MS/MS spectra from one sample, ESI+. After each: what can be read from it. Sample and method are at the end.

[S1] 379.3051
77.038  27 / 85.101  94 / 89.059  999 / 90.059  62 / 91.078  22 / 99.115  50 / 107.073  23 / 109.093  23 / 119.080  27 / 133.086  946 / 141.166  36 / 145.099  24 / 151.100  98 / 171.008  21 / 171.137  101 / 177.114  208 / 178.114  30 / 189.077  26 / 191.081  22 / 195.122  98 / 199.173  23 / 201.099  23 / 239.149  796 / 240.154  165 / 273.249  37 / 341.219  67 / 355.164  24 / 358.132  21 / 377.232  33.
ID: Likely formula C20H42O6 ([M+H]+, ion C20H43O6+). Class: Organooxygen compounds. Eluted at 4.2 min.
Candidates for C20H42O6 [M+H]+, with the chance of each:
- 2-[2-[2-[2-(2-decoxyethoxy)ethoxy]ethoxy]ethoxy]ethanol, CCCCCCCCCCOCCOCCOCCOCCOCCO, p=43%
- CCCCCCCCC(C)OCCOCCOCCOCCOCCO, p=17%
- CCCCCCC(C)CCOCCOCCOCCOCCOCCO, p=4%
- none of these, p=36%
Peaks:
- m/z 85.101 C6H13+
- m/z 89.059 C4H9O2+
- m/z 133.086 C6H13O3+
- m/z 171.137 C10H19O2+
- m/z 195.122 C8H19O5+ (loss of C12H24O)
- m/z 239.149 C10H23O6+ (loss of C10H20)

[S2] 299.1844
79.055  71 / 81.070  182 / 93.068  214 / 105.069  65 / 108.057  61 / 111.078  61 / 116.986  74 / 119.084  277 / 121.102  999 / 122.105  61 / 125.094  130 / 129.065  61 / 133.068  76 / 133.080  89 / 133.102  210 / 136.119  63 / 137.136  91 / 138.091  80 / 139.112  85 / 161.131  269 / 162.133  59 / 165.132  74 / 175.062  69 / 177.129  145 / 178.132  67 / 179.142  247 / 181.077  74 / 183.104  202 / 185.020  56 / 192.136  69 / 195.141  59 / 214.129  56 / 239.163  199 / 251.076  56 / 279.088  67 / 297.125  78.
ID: The ion is C16H27O5+. Eluted at 3.3 min.
Candidates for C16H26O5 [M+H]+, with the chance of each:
- COC1OC(OC(C)=O)C23OCCC2C(C)CCC3C1C, p=15%
- none of these, p=85%
Peaks:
- m/z 81.070 C6H9+
- m/z 105.069 C8H9+ (loss of C8H18O5)
- m/z 121.102 C9H13+ (loss of C7H14O5)
- m/z 139.112 C9H15O+ (loss of C7H12O4)
- m/z 161.131 C12H17+ (loss of C4H10O5)
- m/z 179.142 C12H19O+ (loss of C4H8O4)
- m/z 239.163 C14H23O3+ (loss of C2H4O2)

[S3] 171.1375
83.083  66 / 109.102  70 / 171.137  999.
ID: The ion is C10H19O2+. May be an in-source fragment. Eluted at 3.5 min.
Peaks:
- m/z 109.102 C8H13+ (loss of C2H6O2)
- m/z 171.137 C10H19O2+ precursor

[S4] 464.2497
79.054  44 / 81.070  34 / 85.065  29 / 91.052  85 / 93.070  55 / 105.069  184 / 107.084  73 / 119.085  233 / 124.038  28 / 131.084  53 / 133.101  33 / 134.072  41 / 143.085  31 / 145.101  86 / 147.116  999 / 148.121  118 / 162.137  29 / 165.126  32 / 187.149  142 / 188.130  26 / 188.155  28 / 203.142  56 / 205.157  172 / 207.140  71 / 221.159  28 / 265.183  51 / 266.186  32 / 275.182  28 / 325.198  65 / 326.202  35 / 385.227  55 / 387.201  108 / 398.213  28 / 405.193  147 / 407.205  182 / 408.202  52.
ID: Likely formula C21H34O10 ([M+NH4]+, ion C21H38NO10+). Eluted at 3.4 min.
Peaks:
- m/z 79.054 C6H7+
- m/z 93.070 C7H9+
- m/z 105.069 C8H9+
- m/z 119.085 C9H11+
- m/z 145.101 C11H13+
- m/z 147.116 C11H15+
- m/z 203.142 C14H19O+
- m/z 325.198 C18H29O5+ (loss of C3H9NO5)
- m/z 387.201 C19H31O8+ (loss of C2H7NO2)

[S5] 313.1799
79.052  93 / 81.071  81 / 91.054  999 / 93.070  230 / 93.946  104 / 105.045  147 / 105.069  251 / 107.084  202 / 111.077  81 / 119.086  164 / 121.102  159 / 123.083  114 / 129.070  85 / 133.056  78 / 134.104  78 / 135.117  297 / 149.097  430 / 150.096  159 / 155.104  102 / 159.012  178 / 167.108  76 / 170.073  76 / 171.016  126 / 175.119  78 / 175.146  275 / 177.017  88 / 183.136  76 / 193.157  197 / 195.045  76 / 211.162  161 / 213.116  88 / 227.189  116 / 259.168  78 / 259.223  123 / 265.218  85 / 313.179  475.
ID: The ion is C20H25O3+. Eluted at 3.6 min.
Peaks:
- m/z 91.054 C7H7+
- m/z 93.070 C7H9+
- m/z 105.069 C8H9+
- m/z 119.086 C9H11+ (loss of C11H14O3)
- m/z 121.102 C9H13+ (loss of C11H12O3)
- m/z 129.070 C10H9+ (loss of C10H16O3)
- m/z 135.117 C10H15+ (loss of C10H10O3)
- m/z 149.097 C10H13O+ (loss of C10H12O2)
- m/z 193.157 C13H21O+ (loss of C7H4O2)
- m/z 259.168 C17H23O2+ (loss of C3H2O)
- m/z 313.179 C20H25O3+ precursor

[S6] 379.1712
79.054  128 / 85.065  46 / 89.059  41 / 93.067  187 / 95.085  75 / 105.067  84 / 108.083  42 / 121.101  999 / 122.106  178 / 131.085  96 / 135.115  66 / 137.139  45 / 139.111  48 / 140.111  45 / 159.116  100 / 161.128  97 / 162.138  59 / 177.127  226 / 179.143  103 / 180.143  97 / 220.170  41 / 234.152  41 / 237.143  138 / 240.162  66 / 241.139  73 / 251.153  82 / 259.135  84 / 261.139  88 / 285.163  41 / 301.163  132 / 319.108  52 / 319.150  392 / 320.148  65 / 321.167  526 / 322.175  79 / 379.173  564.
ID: Likely formula C18H28O7 ([M+Na]+, ion C18H28NaO7+). Class: Carboxylic acids and derivatives. Eluted at 3.2 min.
Peaks:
- m/z 79.054 C6H7+
- m/z 85.065 C5H9O+
- m/z 89.059 C4H9O2+
- m/z 95.085 C7H11+
- m/z 121.101 C9H13+
- m/z 131.085 C10H11+
- m/z 139.111 C9H15O+
- m/z 159.116 C12H15+
- m/z 177.127 C12H17O+
- m/z 179.143 C12H19O+
- m/z 241.139 C11H22NaO4+ (loss of C7H6O3)
- m/z 301.163 C15H25O6+ (loss of C3H3NaO)
- m/z 319.150 C16H24NaO5+ (loss of C2H4O2)
- m/z 379.173 C18H28NaO7+ precursor

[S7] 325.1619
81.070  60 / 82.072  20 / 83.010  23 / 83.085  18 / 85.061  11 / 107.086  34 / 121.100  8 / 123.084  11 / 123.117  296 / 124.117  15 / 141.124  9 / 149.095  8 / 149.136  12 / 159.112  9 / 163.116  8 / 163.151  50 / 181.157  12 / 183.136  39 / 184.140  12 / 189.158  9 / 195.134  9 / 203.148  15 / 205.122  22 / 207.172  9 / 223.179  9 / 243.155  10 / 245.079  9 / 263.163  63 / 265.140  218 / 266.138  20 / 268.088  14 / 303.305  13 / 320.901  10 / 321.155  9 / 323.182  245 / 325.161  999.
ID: Likely formula C15H26O6 ([M+Na]+, ion C15H26NaO6+). Eluted at 3.5 min.
Candidates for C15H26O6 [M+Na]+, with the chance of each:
- 2,2-bis(acetyloxymethyl)heptyl acetate, CCCCCC(COC(C)=O)(COC(C)=O)COC(C)=O, p=8%
- (3,6-diacetyloxy-2,4-dimethylheptyl) acetate, CC(=O)OCC(C)C(OC(C)=O)C(C)CC(C)OC(C)=O, p=8%
- none of these, p=84%
Peaks:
- m/z 81.070 C6H9+
- m/z 83.010 C2H4NaO2+
- m/z 83.085 C6H11+
- m/z 107.086 C8H11+
- m/z 123.117 C9H15+
- m/z 181.157 C12H21O+ (loss of C3H5NaO5)
- m/z 183.136 C9H20NaO2+ (loss of C6H6O4)
- m/z 205.122 C13H17O2+ (loss of C2H9NaO4)
- m/z 265.140 C13H22NaO4+ (loss of C2H4O2)
- m/z 325.161 C15H26NaO6+ precursor

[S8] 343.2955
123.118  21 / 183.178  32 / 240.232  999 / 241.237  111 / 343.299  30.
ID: The ion is C19H39N2O3+. Class: Carboxylic acids and derivatives. Eluted at 3.5 min.
Peaks:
- m/z 240.232 C15H30NO+ (loss of C4H9NO2)

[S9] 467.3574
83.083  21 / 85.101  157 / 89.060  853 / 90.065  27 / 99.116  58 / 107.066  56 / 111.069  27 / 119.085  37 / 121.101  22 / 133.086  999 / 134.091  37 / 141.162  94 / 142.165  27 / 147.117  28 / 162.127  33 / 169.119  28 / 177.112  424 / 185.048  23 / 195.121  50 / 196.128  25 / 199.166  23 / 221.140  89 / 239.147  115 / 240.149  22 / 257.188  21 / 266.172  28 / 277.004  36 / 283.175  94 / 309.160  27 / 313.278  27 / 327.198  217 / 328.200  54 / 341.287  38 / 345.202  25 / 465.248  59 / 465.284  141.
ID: Likely formula C24H50O8 ([M+H]+, ion C24H51O8+). Class: Organooxygen compounds. Eluted at 4.1 min.
Candidates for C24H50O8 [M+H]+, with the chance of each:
- CCCCCCCCCCOCCOCCOCCOCCOCCOCCOCCO, p=47%
- none of these, p=53%
Peaks:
- m/z 85.101 C6H13+
- m/z 89.060 C4H9O2+
- m/z 99.116 C7H15+
- m/z 133.086 C6H13O3+
- m/z 177.112 C8H17O4+
- m/z 195.121 C8H19O5+
- m/z 239.147 C10H23O6+
- m/z 283.175 C12H27O7+ (loss of C12H24O)

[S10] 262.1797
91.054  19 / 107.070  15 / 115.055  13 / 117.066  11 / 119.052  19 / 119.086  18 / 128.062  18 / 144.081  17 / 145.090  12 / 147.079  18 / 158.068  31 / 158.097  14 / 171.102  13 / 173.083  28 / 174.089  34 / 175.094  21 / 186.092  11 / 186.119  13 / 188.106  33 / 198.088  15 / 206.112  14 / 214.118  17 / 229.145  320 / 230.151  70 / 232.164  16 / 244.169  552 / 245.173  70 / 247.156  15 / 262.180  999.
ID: Likely formula C16H23NO2 ([M+H]+, ion C16H24NO2+). Eluted at 4.3 min.
Peaks:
- m/z 188.106 C12H14NO+ (loss of C4H10O)
- m/z 229.145 C15H19NO+•
- m/z 244.169 C16H22NO+ (loss of H2O)
- m/z 262.180 C16H24NO2+ precursor

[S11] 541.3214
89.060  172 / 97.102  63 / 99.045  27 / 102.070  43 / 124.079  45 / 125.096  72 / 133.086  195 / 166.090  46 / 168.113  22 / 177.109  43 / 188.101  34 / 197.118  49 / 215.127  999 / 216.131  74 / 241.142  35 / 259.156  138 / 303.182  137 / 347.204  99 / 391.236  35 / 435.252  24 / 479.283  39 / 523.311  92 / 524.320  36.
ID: Likely formula C25H48O12 ([M+H]+, ion C25H49O12+). Eluted at 2.9 min.
Candidates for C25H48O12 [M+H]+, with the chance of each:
- O=C(O)CCCCCCCC(=O)OCCOCCOCCOCCOCCOCCOCCOCCO (in silico), p=19%
- none of these, p=81%
Peaks:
- m/z 89.060 C4H9O2+
- m/z 97.102 C7H13+
- m/z 125.096 C8H13O+
- m/z 133.086 C6H13O3+
- m/z 215.127 C11H19O4+
- m/z 347.204 C17H31O7+ (loss of C8H18O5)
- m/z 523.311 C25H47O11+ (loss of H2O)

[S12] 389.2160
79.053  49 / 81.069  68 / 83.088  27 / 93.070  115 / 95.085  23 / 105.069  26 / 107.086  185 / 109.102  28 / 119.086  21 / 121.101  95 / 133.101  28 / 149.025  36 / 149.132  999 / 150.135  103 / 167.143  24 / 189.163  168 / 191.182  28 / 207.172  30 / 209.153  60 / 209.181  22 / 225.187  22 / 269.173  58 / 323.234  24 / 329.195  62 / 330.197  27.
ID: Likely formula C19H32O8 ([M+H]+, ion C19H33O8+). Eluted at 3.6 min.
Peaks:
- m/z 79.053 C6H7+
- m/z 81.069 C6H9+
- m/z 93.070 C7H9+
- m/z 107.086 C8H11+
- m/z 121.101 C9H13+
- m/z 149.132 C11H17+
- m/z 189.163 C14H21+
- m/z 209.153 C13H21O2+ (loss of C6H12O6)
- m/z 269.173 C15H25O4+ (loss of C4H8O4)
- m/z 329.195 C17H29O6+ (loss of C2H4O2)

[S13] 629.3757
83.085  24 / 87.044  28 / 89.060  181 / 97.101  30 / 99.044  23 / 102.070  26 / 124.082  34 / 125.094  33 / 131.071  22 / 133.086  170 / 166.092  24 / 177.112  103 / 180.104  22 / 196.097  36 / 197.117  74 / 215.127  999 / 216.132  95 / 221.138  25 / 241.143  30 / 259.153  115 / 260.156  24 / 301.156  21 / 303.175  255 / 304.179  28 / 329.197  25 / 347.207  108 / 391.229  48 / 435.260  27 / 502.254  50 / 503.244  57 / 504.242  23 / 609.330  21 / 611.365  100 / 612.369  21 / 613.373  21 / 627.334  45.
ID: Likely formula C29H56O14 ([M+H]+, ion C29H57O14+). Eluted at 2.9 min.
Candidates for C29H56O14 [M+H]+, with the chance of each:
- O=C(O)CCCCCCCC(=O)OCCOCCOCCOCCOCCOCCOCCOCCOCCOCCO (in silico), p=14%
- O=C(CCCCCCCC(=O)OCCOCCOCCOCCOCCO)OCCOCCOCCOCCOCCO (in silico), p=3%
- O=C(CCCCCCCC(=O)OCCOCCOCCOCCOCCOCCO)OCCOCCOCCOCCO (in silico), p=3%
- none of these, p=80%
Peaks:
- m/z 89.060 C4H9O2+
- m/z 133.086 C6H13O3+
- m/z 177.112 C8H17O4+
- m/z 197.117 C11H17O3+
- m/z 215.127 C11H19O4+
- m/z 259.153 C13H23O5+
- m/z 303.175 C22H23O+
- m/z 347.207 C17H31O7+
- m/z 611.365 C29H55O13+ (loss of H2O)

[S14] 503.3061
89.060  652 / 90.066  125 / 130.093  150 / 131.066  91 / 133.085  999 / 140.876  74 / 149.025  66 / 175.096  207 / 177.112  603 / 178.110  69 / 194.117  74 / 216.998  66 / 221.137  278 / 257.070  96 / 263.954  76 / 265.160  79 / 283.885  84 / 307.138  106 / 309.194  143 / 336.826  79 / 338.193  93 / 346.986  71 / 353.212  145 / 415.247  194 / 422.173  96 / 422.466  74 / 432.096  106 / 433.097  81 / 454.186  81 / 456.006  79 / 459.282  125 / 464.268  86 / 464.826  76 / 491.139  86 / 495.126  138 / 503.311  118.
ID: The ion is C22H47O12+. May be an in-source fragment. Eluted at 2.2 min.
Peaks:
- m/z 89.060 C4H9O2+
- m/z 133.085 C6H13O3+
- m/z 175.096 C8H15O4+
- m/z 177.112 C8H17O4+
- m/z 221.137 C10H21O5+

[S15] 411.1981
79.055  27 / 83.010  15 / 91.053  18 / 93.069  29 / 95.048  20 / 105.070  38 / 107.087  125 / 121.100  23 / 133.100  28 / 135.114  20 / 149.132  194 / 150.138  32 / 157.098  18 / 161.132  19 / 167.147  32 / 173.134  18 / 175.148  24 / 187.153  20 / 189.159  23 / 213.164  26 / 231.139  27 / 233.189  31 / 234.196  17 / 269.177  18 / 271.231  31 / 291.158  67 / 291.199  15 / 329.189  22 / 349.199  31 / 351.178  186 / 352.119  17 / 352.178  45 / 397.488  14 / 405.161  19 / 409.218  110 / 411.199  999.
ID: Likely formula C19H32O8 ([M+Na]+, ion C19H32NaO8+). Class: Carboxylic acids and derivatives. Eluted at 3.7 min.
Peaks:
- m/z 79.055 C6H7+
- m/z 83.010 C2H4NaO2+
- m/z 93.069 C7H9+
- m/z 105.070 C8H9+
- m/z 121.100 C9H13+
- m/z 149.132 C11H17+
- m/z 161.132 C12H17+
- m/z 175.148 C13H19+
- m/z 213.164 C16H21+ (loss of C3H11NaO8)
- m/z 233.189 C16H25O+ (loss of C3H7NaO7)
- m/z 291.158 C17H23O4+ (loss of C2H9NaO4)
- m/z 349.199 C18H30NaO5+ (loss of CH2O3)
- m/z 351.178 C17H28NaO6+ (loss of C2H4O2)
- m/z 411.199 C19H32NaO8+ precursor

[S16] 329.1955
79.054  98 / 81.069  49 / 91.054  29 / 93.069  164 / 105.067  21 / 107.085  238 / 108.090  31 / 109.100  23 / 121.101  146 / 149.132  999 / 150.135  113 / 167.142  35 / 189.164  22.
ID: Likely formula C17H28O6 ([M+H]+, ion C17H29O6+). Class: Carboxylic acids and derivatives. Eluted at 3.7 min.
Peaks:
- m/z 79.054 C6H7+
- m/z 81.069 C6H9+
- m/z 93.069 C7H9+
- m/z 107.085 C8H11+
- m/z 121.101 C9H13+
- m/z 149.132 C11H17+ (loss of C6H12O6)

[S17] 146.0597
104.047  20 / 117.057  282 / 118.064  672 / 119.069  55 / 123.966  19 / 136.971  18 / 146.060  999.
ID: The ion is C9H8NO+. Eluted at 2.7 min.
Peaks:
- m/z 117.057 C8H7N+•
- m/z 118.064 C8H8N+ (loss of CO)
- m/z 146.060 C9H8NO+ precursor

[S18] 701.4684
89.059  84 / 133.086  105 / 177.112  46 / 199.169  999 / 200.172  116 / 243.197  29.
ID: The ion is C34H69O14+. Class: Fatty Acyls. Eluted at 3.9 min.
Peaks:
- m/z 89.059 C4H9O2+
- m/z 133.086 C6H13O3+
- m/z 177.112 C8H17O4+
- m/z 199.169 C12H23O2+

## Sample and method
Sample origin: Homo sapiens
Mass spectrometer: maXis
Study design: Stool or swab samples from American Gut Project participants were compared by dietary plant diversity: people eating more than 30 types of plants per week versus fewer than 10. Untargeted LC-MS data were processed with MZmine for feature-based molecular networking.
Method: maXis QTOF LC-MS
Data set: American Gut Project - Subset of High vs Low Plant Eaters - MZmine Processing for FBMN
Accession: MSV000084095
